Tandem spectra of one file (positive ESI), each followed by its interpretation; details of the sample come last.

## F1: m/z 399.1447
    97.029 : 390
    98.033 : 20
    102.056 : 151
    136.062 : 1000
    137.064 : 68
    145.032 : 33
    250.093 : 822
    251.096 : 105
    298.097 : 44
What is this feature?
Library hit: S-adenosyl-L-methionine; C15H22N6O5S; [M+H]+; C[S+](CCC(N)C(=O)[O-])CC1OC(n2cnc3c(N)ncnc32)C(O)C1O. Belongs to Nucleosides, nucleotides, and analogues > 5-deoxyribonucleosides. Retention time: 0.3 min.
Fragment ions: m/z 97.029 C5H5O2+; m/z 102.056 C4H8NO2+; m/z 136.062 C5H6N5+ protonated adenine; m/z 250.093 C10H12N5O3+ (piece *CC1OC(n2cnc3c(N)ncnc32)C(O)C1O); m/z 298.097 C11H16N5O3S+

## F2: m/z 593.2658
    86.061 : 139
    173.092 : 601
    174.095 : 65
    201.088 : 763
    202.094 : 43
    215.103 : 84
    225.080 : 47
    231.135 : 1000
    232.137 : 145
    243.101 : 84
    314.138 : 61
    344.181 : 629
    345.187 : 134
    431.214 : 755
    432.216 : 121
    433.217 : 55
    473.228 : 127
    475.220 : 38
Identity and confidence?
Likely formula C24H40N4O13 ([M+H]+, ion C24H41N4O13+). Retention time: 1.2 min.
Fragment ions: m/z 86.061 C4H8NO+; m/z 173.092 C7H13N2O3+; m/z 201.088 C8H13N2O4+; m/z 215.103 C9H15N2O4+; m/z 231.135 C10H19N2O4+; m/z 243.101 C15H15O3+; m/z 314.138 C18H20NO4+; m/z 345.187 C12H29N2O9+; m/z 473.228 C22H35NO10+•
Possible structures for C24H40N4O13 [M+H]+ (probability): CC(C)C(NC(=O)C1CC(O)CN1C(=O)C1CC(O)CN1C(=O)C(N)COC1OC(CO)C(O)C(O)C1O)C(=O)O (in silico) (0.14); other (0.86)

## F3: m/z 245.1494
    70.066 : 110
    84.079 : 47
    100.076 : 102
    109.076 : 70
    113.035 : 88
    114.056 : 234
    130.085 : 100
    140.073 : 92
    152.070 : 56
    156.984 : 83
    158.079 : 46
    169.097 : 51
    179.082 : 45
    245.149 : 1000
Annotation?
Composition C11H21N2O4+; not identified further. Retention time: 0.4 min.
Fragment ions: m/z 70.066 C4H8N+; m/z 100.076 C5H10NO+; m/z 109.076 C6H9N2+; m/z 113.035 C4H5N2O2+; m/z 114.056 C5H8NO2+; m/z 169.097 C8H13N2O2+ (loss of C3H8O2); m/z 179.082 C9H11N2O2+ (loss of C2H10O2); m/z 245.149 C11H21N2O4+ precursor

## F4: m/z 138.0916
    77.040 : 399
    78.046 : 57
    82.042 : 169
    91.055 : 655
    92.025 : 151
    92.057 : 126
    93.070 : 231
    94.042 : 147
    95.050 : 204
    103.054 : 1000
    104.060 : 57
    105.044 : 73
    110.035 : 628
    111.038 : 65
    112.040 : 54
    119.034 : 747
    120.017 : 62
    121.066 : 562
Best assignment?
Composition C8H12NO+; not identified further. Retention time: 0.5 min.
Fragment ions: m/z 91.055 C7H7+ (loss of CH5NO); m/z 92.025 C6H4O+•; m/z 93.070 C7H9+ (loss of CH3NO); m/z 94.042 C6H6O+•; m/z 95.050 C6H7O+ (loss of C2H5N); m/z 103.054 C8H7+ (loss of H2O + NH3); m/z 121.066 C8H9O+ (loss of NH3)

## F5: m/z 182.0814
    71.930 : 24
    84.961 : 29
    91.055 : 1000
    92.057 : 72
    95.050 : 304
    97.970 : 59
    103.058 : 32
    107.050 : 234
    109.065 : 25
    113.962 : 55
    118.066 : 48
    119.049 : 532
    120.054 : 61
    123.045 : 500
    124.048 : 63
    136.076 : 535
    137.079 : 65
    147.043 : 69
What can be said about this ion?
[M+H]+ of Tyrosine (C9H11NO3); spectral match. NC(Cc1ccc(O)cc1)C(=O)O. (Organic acids and derivatives / Carboxylic acids and derivatives). Retention time: 0.6 min.
Fragment ions: m/z 91.055 C7H7+ benzyl/tropylium; m/z 95.050 C6H7O+ (piece *c1ccc(O)cc1); m/z 107.050 C7H7O+ hydroxybenzyl; m/z 119.049 C8H7O+ (loss of CH5NO2); m/z 123.045 C7H7O2+ (loss of C2H5NO); m/z 136.076 C8H10NO+ tyrosine immonium

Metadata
Source: Acinonyx jubatus
Acquired on: maXis
Preparation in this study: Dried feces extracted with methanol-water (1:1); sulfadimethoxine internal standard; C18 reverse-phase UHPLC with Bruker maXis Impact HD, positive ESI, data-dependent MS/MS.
Sample metadata: health: unhealthy; time: Day 11; method: C18 positive ESI maXis; material: feces
Dataset: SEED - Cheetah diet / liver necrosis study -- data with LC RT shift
